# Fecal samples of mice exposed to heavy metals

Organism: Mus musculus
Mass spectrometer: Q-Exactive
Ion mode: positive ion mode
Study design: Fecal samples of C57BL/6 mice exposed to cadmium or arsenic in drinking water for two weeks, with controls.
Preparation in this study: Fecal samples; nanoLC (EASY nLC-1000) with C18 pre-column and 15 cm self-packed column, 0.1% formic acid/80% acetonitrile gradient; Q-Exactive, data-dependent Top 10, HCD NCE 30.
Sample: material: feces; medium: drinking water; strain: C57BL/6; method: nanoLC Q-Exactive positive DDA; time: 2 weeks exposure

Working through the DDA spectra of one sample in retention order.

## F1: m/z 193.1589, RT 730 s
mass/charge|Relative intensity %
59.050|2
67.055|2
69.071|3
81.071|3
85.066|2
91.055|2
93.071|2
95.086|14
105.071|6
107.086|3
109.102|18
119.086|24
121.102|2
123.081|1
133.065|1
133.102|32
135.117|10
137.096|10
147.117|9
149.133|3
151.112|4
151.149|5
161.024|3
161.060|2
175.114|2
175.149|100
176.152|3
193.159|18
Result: The ion is C13H21O+.

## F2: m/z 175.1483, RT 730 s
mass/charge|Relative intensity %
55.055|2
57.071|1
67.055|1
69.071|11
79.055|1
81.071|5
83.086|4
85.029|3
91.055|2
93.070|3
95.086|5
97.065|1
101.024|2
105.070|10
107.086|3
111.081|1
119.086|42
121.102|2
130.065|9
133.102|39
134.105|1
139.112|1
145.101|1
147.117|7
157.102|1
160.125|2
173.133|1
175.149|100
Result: The ion is C13H19+.
Chance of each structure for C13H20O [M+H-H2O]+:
2,5,5-trimethyl-1,3,6,7-tetrahydronaphthalen-2-ol, CC1(O)CC=C2C(=CCCC2(C)C)C1 (0.12)
CC1=CC2=CC(O)CC(C)(C)C2CC1 (in silico) (0.03)
other (0.85)

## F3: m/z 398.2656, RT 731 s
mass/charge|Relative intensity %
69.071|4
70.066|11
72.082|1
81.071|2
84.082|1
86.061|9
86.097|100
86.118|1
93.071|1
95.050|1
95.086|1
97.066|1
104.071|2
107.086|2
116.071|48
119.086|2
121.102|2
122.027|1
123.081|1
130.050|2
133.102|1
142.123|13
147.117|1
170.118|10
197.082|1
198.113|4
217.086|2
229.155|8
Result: Main product ions: 142.123 C8H16NO+, 116.071 C5H10NO2+, 86.097 C5H12N+. C20H36N3O5+; most likely C20H35N3O5 as [M+H]+. No structure assigned.
Chance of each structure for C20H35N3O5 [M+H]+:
CCC(=O)NC(C(=O)NC(C(=O)N1CCCC1C(=O)O)C(C)CC)C(C)CC (in silico) (0.19)
other (0.81)

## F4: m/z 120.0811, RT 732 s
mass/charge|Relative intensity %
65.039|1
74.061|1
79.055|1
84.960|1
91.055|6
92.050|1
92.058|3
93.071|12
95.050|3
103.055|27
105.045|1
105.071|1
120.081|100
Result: The ion is C8H10N+.

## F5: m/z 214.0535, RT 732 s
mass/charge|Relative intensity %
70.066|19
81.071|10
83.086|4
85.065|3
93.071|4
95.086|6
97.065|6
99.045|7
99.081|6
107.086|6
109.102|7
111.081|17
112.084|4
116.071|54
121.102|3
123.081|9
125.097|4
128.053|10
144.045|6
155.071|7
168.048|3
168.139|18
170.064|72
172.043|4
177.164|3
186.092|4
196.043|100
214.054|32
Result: C9H12NO3S+; most likely C9H11NO3S as [M+H]+. No structure assigned.

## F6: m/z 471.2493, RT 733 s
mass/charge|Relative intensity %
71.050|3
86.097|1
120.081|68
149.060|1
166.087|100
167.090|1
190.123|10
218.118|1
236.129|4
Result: The ion is C26H35N2O6+. Likely class: Carboxylic acids and derivatives.
Chance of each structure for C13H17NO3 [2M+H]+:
Phe-C4:0, CCCC(=O)NC(Cc1ccccc1)C(=O)O (0.30)
2-(2-methylpropanoylamino)-3-phenylpropanoic acid, CC(C)C(=O)NC(Cc1ccccc1)C(=O)O (0.19)
other (0.51)

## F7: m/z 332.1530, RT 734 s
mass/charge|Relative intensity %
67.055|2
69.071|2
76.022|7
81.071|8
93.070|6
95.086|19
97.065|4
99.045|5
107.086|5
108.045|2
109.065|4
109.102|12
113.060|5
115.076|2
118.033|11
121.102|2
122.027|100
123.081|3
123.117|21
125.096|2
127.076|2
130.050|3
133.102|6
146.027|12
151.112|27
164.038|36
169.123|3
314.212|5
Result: Fragment formulas: 164.038 C5H10NO3S+, 122.027 C3H8NO2S+. C15H26NO5S+; most likely C15H25NO5S as [M+H]+. No structure assigned.

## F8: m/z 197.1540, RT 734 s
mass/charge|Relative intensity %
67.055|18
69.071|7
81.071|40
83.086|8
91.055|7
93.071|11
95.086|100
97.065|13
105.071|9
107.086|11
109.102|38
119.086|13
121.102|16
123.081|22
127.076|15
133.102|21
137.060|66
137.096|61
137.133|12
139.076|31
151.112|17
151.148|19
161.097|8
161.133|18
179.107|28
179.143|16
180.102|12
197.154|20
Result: Peaks explained: 137.096 C9H13O+, 95.086 C7H11+, 81.071 C6H9+. The ion is C12H21O2+.

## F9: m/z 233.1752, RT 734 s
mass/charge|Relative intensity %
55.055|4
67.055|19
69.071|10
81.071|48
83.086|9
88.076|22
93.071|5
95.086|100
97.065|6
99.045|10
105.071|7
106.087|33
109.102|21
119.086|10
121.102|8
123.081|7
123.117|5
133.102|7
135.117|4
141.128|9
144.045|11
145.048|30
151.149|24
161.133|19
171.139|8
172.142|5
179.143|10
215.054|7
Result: Main product ions: 161.133 C12H17+, 151.149 C11H19+, 109.102 C8H13+, 95.086 C7H11+, 81.071 C6H9+, 67.055 C5H7+. C12H25O4+; most likely C12H24O4 as [M+H]+. No structure assigned.

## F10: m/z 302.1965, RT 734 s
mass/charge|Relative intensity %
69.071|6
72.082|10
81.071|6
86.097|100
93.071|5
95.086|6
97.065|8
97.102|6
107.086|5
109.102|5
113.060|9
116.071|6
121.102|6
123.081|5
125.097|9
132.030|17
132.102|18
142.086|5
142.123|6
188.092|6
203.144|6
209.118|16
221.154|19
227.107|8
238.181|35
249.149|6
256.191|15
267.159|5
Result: Main product ions: 238.181 C14H24NO2+, 86.097 C5H12N+. C15H28NO5+; most likely C15H27NO5 as [M+H]+. No structure assigned.

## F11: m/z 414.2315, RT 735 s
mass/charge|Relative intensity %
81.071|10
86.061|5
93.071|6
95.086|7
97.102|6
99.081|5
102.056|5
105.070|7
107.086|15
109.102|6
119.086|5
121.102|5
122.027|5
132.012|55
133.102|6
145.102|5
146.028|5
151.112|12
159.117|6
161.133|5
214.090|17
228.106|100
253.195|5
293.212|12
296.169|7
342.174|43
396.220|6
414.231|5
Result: Fragment formulas: 342.174 C17H28NO4S+, 228.106 C11H18NO2S+, 214.090 C10H16NO2S+, 132.012 C4H6NO2S+. The ion is C21H36NO5S+.

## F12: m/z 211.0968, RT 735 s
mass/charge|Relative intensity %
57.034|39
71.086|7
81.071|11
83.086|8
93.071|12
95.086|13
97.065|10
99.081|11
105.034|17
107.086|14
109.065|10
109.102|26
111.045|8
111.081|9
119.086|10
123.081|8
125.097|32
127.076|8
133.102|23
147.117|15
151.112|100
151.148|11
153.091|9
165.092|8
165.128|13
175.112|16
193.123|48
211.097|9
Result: The ion is C11H15O4+.

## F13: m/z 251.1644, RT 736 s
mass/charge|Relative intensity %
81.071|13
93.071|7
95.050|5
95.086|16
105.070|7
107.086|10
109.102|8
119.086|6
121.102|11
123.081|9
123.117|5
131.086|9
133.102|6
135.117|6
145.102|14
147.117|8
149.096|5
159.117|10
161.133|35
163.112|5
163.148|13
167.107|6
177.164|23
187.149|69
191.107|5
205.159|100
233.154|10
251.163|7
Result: Fragments: 205.159 C14H21O+, 187.149 C14H19+. C15H23O3+; most likely C15H22O3 as [M+H]+. No structure assigned.

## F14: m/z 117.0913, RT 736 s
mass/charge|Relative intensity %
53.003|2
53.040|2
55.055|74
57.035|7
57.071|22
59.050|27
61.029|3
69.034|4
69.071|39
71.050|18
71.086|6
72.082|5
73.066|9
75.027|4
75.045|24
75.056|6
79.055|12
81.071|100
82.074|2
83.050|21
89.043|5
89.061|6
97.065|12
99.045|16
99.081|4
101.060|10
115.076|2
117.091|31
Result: Main product ions: 81.071 C6H9+, 75.045 C3H7O2+, 69.071 C5H9+, 59.050 C3H7O+, 57.071 C4H9+, 55.055 C4H7+. C6H13O2+; most likely C6H12O2 as [M+H]+. No structure assigned.
Chance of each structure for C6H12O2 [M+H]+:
4-Methylvaleric acid, CC(C)CCC(=O)O (0.46)
1-hydroxy-4-methylpentan-2-one, CC(C)CC(=O)CO (0.14)
2-propan-2-yloxetan-3-ol, CC(C)C1OCC1O (0.05)
2,3-dimethylbutyric acid, CC(C)C(C)C(=O)O (0.04)
other (0.31)

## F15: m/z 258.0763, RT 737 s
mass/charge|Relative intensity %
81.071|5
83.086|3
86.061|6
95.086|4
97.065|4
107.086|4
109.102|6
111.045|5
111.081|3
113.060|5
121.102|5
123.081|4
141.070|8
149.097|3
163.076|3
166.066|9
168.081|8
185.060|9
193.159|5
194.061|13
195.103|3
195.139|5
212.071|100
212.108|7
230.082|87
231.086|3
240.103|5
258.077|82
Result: C14H12NO4+; most likely C14H11NO4 as [M+H]+. No structure assigned.

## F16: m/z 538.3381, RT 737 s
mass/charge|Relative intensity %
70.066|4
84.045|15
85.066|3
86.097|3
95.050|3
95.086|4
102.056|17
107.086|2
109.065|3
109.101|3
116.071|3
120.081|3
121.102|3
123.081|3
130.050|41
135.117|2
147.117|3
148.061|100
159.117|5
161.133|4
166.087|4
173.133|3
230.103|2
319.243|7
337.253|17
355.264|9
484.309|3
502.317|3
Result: Fragments: 148.061 C5H10NO4+, 130.050 C5H8NO3+. C29H48NO8+; most likely C29H47NO8 as [M+H]+. No structure assigned.

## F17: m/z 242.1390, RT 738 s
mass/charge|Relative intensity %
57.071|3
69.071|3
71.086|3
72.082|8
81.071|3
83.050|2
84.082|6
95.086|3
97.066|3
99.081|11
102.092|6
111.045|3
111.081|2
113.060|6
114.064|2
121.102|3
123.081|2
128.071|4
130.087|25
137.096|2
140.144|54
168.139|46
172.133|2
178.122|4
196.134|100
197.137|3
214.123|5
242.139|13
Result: Main product ions: 196.134 C11H18NO2+, 168.139 C10H18NO+, 140.144 C9H18N+, 130.087 C6H12NO2+, 99.081 C6H11O+, 72.082 C4H10N+. C12H20NO4+; most likely C12H19NO4 as [M+H]+. No structure assigned.
Chance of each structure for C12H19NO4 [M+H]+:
CCC(C)(C)C(=O)C(=O)N1CCCC1C(=O)O (0.09)
1-(3-methyl-2-oxopentanoyl)piperidine-2-carboxylic acid, CCC(C)C(=O)C(=O)N1CCCCC1C(=O)O (0.07)
CC(C)C(C(=O)O)N(C=O)C(=O)C1CCCC1 (in silico) (0.05)
1-(4-methyl-2-oxopentanoyl)piperidine-2-carboxylic acid, CC(C)CC(=O)C(=O)N1CCCCC1C(=O)O (0.03)
other (0.76)

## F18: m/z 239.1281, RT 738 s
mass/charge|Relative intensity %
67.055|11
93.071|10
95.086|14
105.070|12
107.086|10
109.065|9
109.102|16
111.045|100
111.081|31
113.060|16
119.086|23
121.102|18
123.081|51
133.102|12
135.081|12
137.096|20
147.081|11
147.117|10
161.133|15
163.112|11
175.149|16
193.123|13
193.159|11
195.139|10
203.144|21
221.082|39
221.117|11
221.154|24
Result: Peaks explained: 123.081 C8H11O+, 111.045 C6H7O2+. The ion is C13H19O4+.

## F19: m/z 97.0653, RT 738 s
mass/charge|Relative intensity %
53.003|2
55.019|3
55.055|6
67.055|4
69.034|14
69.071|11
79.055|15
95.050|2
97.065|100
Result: Main product ions: 79.055 C6H7+, 69.071 C5H9+, 69.034 C4H5O+. The ion is C6H9O+.

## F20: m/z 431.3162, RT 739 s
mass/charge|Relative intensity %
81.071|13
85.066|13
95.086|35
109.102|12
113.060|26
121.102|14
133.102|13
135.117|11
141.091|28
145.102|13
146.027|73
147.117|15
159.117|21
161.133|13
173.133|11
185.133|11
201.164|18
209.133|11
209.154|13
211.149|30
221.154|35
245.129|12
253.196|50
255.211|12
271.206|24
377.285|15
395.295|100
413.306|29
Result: The ion is C27H43O4+.

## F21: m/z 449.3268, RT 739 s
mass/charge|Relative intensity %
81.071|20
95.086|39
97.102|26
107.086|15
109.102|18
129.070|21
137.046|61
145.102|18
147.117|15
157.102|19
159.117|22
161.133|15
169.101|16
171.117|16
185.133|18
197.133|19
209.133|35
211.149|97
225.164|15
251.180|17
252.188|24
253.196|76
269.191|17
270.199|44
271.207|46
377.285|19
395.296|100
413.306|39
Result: Fragments: 413.306 C27H41O3+, 395.296 C27H39O2+, 271.207 C19H27O+, 211.149 C16H19+, 209.133 C16H17+, 95.086 C7H11+. The ion is C27H45O5+. Likely class: Steroids and steroid derivatives.
Chance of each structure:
CC(CCCC(C)C1C(O)CC2C3C(O)CC4CC(O)CCC4(C)C3CC(O)C21C)C(=O)O as [M+H-H2O]+ (0.15)
7beta,12alpha-Dihydroxy-3-oxo-5beta-cholestan-26-oic acid, CC(CCCC(C)C1CCC2C3C(O)CC4CC(=O)CCC4(C)C3CC(O)C12C)C(=O)O as [M+H]+ (0.07)
other (0.78)

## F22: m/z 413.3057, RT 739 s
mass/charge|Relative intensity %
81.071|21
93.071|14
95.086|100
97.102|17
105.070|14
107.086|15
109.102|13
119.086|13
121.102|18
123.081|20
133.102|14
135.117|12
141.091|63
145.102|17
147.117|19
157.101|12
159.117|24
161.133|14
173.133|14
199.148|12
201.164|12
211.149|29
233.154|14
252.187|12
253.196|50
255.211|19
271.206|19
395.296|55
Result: The ion is C27H41O3+. May be an in-source fragment. Co-elutes with F20, which gives this ion as a fragment: possibly formed in the source.
